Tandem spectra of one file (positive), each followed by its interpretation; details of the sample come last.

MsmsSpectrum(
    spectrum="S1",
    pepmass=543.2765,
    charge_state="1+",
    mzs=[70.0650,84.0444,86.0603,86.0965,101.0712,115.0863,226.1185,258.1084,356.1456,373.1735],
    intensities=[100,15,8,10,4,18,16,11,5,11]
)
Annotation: C23H39N6O9+; most likely C23H38N6O9 as [M+H]+. No structure assigned. Observed at 9.6 min. Energy setting: 50.
Peak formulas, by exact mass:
  70.0650 C4H8N+
  84.0444 C4H6NO+
  86.0603 C4H8NO+
  86.0965 C5H12N+
  101.0712 C4H9N2O+
  115.0863 C5H11N2O+
  226.1185 C10H16N3O3+
  258.1084 C10H16N3O5+
  356.1456 C15H22N3O7+
  373.1735 C17H27NO8+•

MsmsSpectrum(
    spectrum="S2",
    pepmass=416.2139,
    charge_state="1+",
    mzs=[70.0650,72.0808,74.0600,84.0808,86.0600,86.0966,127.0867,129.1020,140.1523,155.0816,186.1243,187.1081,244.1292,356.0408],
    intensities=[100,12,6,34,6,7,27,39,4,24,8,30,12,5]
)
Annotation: C17H30N5O7+; most likely C17H29N5O7 as [M+H]+. No structure assigned. Observed at 9.7 min. Energy setting: 50.
Peak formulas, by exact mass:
  70.0650 C4H8N+
  72.0808 C4H10N+
  74.0600 C3H8NO+
  84.0808 C5H10N+
  86.0600 C4H8NO+
  86.0966 C5H12N+
  127.0867 C6H11N2O+
  129.1020 C6H13N2O+
  155.0816 C7H11N2O2+
  186.1243 C8H16N3O2+
  187.1081 C8H15N2O3+
  244.1292 C10H18N3O4+

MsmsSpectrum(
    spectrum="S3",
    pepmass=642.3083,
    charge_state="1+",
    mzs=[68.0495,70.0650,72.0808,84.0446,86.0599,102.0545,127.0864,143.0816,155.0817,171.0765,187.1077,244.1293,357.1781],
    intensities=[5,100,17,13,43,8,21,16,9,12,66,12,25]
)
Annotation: C27H44N7O11+; most likely C27H43N7O11 as [M+H]+. No structure assigned. Observed at 9.6 min. Energy setting: 50.
Peak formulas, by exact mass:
  68.0495 C4H6N+
  70.0650 C4H8N+
  72.0808 C4H10N+
  84.0446 C4H6NO+
  86.0599 C4H8NO+
  102.0545 C4H8NO2+
  127.0864 C6H11N2O+
  143.0816 C6H11N2O2+
  155.0817 C7H11N2O2+
  171.0765 C7H11N2O3+
  187.1077 C8H15N2O3+
  244.1293 C10H18N3O4+
  357.1781 C17H27NO7+•

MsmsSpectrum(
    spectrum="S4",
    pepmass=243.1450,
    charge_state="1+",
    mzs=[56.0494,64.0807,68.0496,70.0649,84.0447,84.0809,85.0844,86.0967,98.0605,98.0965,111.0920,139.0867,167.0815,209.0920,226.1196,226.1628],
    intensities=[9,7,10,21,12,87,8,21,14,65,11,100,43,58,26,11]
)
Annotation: Ion formula C10H19N4O3+; adduct and structure open. Observed at 9.7 min. Energy setting: 50.
Structure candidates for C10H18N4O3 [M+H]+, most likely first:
  2-amino-N-(2-oxoazepan-3-yl)butanediamide, NC(=O)CC(N)C(=O)NC1CCCCNC1=O: 20%
  none of these: 80%
Peak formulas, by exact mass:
  56.0494 C3H6N+
  68.0496 C4H6N+
  70.0649 C4H8N+
  84.0447 C4H6NO+
  84.0809 C5H10N+
  86.0967 C5H12N+
  98.0605 C5H8NO+
  98.0965 C6H12N+
  111.0920 C6H11N2+
  139.0867 C7H11N2O+
  167.0815 C8H11N2O2+

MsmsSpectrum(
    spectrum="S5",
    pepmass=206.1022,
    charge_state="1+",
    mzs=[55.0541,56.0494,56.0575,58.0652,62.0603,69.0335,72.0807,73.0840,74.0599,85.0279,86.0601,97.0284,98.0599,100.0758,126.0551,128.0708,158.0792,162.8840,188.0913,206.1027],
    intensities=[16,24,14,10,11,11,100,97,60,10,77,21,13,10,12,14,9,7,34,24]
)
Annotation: Ion formula C8H16NO5+; adduct and structure open. Observed at 9.8 min. Energy setting: 50.
Peak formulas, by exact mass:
  55.0541 C4H7+
  56.0494 C3H6N+
  58.0652 C3H8N+
  62.0603 C2H8NO+
  69.0335 C4H5O+
  72.0807 C4H10N+
  74.0599 C3H8NO+
  85.0279 C4H5O2+
  86.0601 C4H8NO+
  97.0284 C5H5O2+
  98.0599 C5H8NO+
  100.0758 C5H10NO+
  126.0551 C6H8NO2+
  128.0708 C6H10NO2+
  188.0913 C8H14NO4+
  206.1027 C8H16NO5+ precursor

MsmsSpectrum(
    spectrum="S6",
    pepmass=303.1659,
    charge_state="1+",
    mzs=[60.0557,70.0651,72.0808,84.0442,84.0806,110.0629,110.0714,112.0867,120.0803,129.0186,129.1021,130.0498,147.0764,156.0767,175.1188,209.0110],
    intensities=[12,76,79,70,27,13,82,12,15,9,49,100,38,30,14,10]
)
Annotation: C12H23N4O5+; most likely C12H22N4O5 as [M+H]+. No structure assigned. Observed at 9.8 min. Energy setting: 50.
Structure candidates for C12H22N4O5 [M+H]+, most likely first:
  Gly-Val-Gln, CC(C)C(NC(=O)CN)C(=O)NC(CCC(N)=O)C(=O)O: 34%
  Val-Gly-Gln, CC(C)C(N)C(=O)NCC(=O)NC(CCC(N)=O)C(=O)O: 5%
  none of these: 61%
Peak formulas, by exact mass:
  70.0651 C4H8N+
  72.0808 C4H10N+
  84.0442 C4H6NO+
  84.0806 C5H10N+
  110.0714 C5H8N3+
  112.0867 C5H10N3+
  120.0803 C8H10N+
  129.1021 C6H13N2O+
  130.0498 C5H8NO3+
  147.0764 C5H11N2O3+
  156.0767 C6H10N3O2+
  175.1188 C6H15N4O2+

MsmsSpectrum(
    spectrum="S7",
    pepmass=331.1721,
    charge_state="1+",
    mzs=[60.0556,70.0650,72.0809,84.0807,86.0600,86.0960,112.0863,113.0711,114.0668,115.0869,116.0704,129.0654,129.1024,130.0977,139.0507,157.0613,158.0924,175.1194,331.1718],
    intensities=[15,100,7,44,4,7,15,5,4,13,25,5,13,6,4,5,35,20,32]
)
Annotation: C12H23N6O5+; most likely C12H22N6O5 as [M+H]+. No structure assigned. Class: Carboxylic acids and derivatives. Observed at 9.8 min. Energy setting: 50.
Peak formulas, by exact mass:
  70.0650 C4H8N+
  72.0809 C4H10N+
  84.0807 C5H10N+
  86.0600 C4H8NO+
  86.0960 C5H12N+
  112.0863 C5H10N3+
  113.0711 C5H9N2O+
  114.0668 C4H8N3O+
  115.0869 C5H11N2O+
  116.0704 C5H10NO2+
  129.0654 C5H9N2O2+
  129.1024 C6H13N2O+
  130.0977 C5H12N3O+
  139.0507 C6H7N2O2+
  157.0613 C6H9N2O3+
  158.0924 C6H12N3O2+
  175.1194 C6H15N4O2+
  331.1718 C12H23N6O5+ precursor

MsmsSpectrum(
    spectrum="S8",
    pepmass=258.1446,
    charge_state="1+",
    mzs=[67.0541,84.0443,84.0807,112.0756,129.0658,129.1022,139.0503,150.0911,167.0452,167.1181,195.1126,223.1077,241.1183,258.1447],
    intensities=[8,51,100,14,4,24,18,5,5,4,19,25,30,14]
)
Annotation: C11H20N3O4+; most likely C11H19N3O4 as [M+H]+. No structure assigned. Observed at 9.8 min. Energy setting: 50.
Peak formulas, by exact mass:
  67.0541 C5H7+
  84.0443 C4H6NO+
  84.0807 C5H10N+
  112.0756 C6H10NO+
  129.0658 C5H9N2O2+
  129.1022 C6H13N2O+
  139.0503 C6H7N2O2+
  150.0911 C9H12NO+
  167.1181 C9H15N2O+
  195.1126 C10H15N2O2+
  223.1077 C11H15N2O3+
  241.1183 C11H17N2O4+
  258.1447 C11H20N3O4+ precursor

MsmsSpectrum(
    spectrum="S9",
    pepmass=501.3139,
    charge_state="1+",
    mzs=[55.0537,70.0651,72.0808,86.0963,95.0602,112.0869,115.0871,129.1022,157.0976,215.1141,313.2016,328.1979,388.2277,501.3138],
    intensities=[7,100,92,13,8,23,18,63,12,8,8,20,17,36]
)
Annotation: C21H41N8O6+; most likely C21H40N8O6 as [M+H]+. No structure assigned. Class: Polypeptides. Observed at 9.7 min. Energy setting: 50.
Peak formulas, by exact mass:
  55.0537 C4H7+
  70.0651 C4H8N+
  72.0808 C4H10N+
  86.0963 C5H12N+
  95.0602 C5H7N2+
  112.0869 C5H10N3+
  115.0871 C5H11N2O+
  129.1022 C6H13N2O+
  157.0976 C7H13N2O2+
  215.1141 C8H15N4O3+
  328.1979 C14H26N5O4+
  501.3138 C21H41N8O6+ precursor

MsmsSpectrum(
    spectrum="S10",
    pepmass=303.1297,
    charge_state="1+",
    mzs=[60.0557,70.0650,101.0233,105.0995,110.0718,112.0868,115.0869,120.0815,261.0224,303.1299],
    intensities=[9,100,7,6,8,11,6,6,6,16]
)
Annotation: C11H19N4O6+; most likely C11H18N4O6 as [M+H]+. No structure assigned. Observed at 9.7 min. Energy setting: 50.
Structure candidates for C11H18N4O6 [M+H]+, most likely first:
  N=C(N)NCCCC(NC(=O)C(=O)CCC(=O)O)C(=O)O (in silico): 8%
  N=C(N)NCCCC(NC(=O)CCC(=O)C(=O)O)C(=O)O (in silico): 8%
  NC(N)=NCCCC(N)C(=O)OC(=O)CCC(=O)C(=O)O: 3%
  none of these: 81%
Peak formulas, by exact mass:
  70.0650 C4H8N+
  101.0233 C4H5O3+
  110.0718 C5H8N3+
  112.0868 C5H10N3+
  115.0869 C5H11N2O+
  120.0815 C8H10N+
  303.1299 C11H19N4O6+ precursor

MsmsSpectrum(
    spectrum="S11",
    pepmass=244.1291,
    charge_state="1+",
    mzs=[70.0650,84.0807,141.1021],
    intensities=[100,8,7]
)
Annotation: Ion formula C10H18N3O4+; adduct and structure open. Observed at 9.6 min. Energy setting: 50.
Peak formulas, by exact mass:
  70.0650 C4H8N+
  84.0807 C5H10N+
  141.1021 C7H13N2O+

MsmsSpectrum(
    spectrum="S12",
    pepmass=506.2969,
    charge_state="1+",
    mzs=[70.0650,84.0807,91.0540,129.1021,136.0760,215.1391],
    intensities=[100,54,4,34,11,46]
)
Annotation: Ion formula C25H40N5O6+; adduct and structure open. Class: Polypeptides. Observed at 9.6 min. Energy setting: 50.
Peak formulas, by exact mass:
  70.0650 C4H8N+
  84.0807 C5H10N+
  91.0540 C7H7+
  129.1021 C6H13N2O+
  136.0760 C8H10NO+
  215.1391 C10H19N2O3+

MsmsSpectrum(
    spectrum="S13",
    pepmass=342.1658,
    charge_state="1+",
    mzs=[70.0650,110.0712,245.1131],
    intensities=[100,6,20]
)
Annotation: C15H24N3O6+; most likely C15H23N3O6 as [M+H]+. No structure assigned. Observed at 9.6 min. Energy setting: 50.
Peak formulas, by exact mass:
  70.0650 C4H8N+
  110.0712 C5H8N3+
  245.1131 C10H17N2O5+

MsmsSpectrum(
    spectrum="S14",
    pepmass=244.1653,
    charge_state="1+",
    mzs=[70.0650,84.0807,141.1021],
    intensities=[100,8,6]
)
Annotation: Ion formula C11H22N3O3+; adduct and structure open. Possibly formed in the source. Observed at 9.6 min. Energy setting: 50.
Peak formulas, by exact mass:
  70.0650 C4H8N+
  84.0807 C5H10N+
  141.1021 C7H13N2O+

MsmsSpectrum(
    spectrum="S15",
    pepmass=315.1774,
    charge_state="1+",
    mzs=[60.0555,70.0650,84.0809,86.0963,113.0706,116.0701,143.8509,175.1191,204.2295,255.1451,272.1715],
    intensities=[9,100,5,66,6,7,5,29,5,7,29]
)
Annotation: C12H23N6O4+; most likely C12H22N6O4 as [M+H]+. No structure assigned. Observed at 9.6 min. Energy setting: 50.
Peak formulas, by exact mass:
  70.0650 C4H8N+
  84.0809 C5H10N+
  86.0963 C5H12N+
  113.0706 C5H9N2O+
  116.0701 C5H10NO2+
  175.1191 C6H15N4O2+
  255.1451 C11H19N4O3+
  272.1715 C11H22N5O3+

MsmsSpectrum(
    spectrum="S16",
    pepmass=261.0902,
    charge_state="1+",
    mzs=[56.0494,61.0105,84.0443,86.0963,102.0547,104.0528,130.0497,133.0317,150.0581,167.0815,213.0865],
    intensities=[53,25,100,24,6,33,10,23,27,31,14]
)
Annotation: C10H16N2O4S, [M+H]+: PyroGlu-Met or an isomer (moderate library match). CSCCC(NC(=O)C1CCC(=O)N1)C(=O)O. Observed at 9.6 min. Energy setting: 50.
Peak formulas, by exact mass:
  84.0443 C4H6NO+
  86.0963 C5H12N+
  102.0547 C4H8NO2+
  104.0528 C4H10NS+
  130.0497 C5H8NO3+
  133.0317 C5H9O2S+
  150.0581 C5H12NO2S+
  167.0815 C8H11N2O2+
  213.0865 C9H13N2O4+

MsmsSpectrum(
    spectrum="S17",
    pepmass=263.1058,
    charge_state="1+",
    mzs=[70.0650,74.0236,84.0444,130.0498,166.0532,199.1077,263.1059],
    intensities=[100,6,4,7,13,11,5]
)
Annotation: C10H19N2O4S+; most likely C10H18N2O4S as [M+H]+. No structure assigned. Observed at 9.7 min. Energy setting: 50.
Structure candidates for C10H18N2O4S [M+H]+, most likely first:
  CS(=O)CCC(NC(=O)C1CCCN1)C(=O)O (in silico): 21%
  none of these: 79%
Peak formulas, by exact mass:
  70.0650 C4H8N+
  74.0236 C2H4NO2+
  84.0444 C4H6NO+
  130.0498 C5H8NO3+
  166.0532 C5H12NO3S+
  199.1077 C9H15N2O3+
  263.1059 C10H19N2O4S+ precursor

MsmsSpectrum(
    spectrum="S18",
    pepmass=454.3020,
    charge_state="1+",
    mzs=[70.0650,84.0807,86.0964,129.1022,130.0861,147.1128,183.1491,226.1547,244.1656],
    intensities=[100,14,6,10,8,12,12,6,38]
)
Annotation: Ion formula C22H40N5O5+; adduct and structure open. Class: Polypeptides. Observed at 9.7 min. Energy setting: 50.
Peak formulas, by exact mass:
  70.0650 C4H8N+
  84.0807 C5H10N+
  86.0964 C5H12N+
  129.1022 C6H13N2O+
  130.0861 C6H12NO2+
  147.1128 C6H15N2O2+
  183.1491 C10H19N2O+
  226.1547 C11H20N3O2+
  244.1656 C11H22N3O3+

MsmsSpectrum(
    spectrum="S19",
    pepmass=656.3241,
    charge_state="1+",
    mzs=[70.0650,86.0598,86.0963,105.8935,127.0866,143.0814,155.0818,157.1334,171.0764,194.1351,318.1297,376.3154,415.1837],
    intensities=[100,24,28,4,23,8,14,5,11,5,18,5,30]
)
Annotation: C28H46N7O11+; most likely C28H45N7O11 as [M+H]+. No structure assigned. Observed at 9.7 min. Energy setting: 50.
Peak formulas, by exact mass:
  70.0650 C4H8N+
  86.0598 C4H8NO+
  86.0963 C5H12N+
  127.0866 C6H11N2O+
  143.0814 C6H11N2O2+
  155.0818 C7H11N2O2+
  157.1334 C8H17N2O+
  171.0764 C7H11N2O3+

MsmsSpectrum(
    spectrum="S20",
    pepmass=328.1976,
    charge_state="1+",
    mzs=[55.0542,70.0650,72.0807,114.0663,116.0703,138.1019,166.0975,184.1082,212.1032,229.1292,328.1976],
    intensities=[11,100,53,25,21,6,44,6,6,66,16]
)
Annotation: C14H26N5O4+; most likely C14H25N5O4 as [M+H]+. No structure assigned. Class: Carboxylic acids and derivatives. Observed at 9.8 min. Energy setting: 50.
Structure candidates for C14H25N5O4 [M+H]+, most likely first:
  CC1NC(=NCCCC(NC(=O)C(N)C(C)C)C(=O)O)NC1=O (in silico): 10%
  none of these: 90%
Peak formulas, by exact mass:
  55.0542 C4H7+
  70.0650 C4H8N+
  72.0807 C4H10N+
  114.0663 C4H8N3O+
  116.0703 C5H10NO2+
  138.1019 C7H12N3+
  166.0975 C8H12N3O+
  184.1082 C8H14N3O2+
  212.1032 C9H14N3O3+
  229.1292 C9H17N4O3+
  328.1976 C14H26N5O4+ precursor

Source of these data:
Organism: Escherichia coli
Mass spectrometer: Thermo Orbitrap Exploris 240
Strain: clinical isolate
Time: 2 h
Dose: 4x MIC
Material: culture supernatant
Data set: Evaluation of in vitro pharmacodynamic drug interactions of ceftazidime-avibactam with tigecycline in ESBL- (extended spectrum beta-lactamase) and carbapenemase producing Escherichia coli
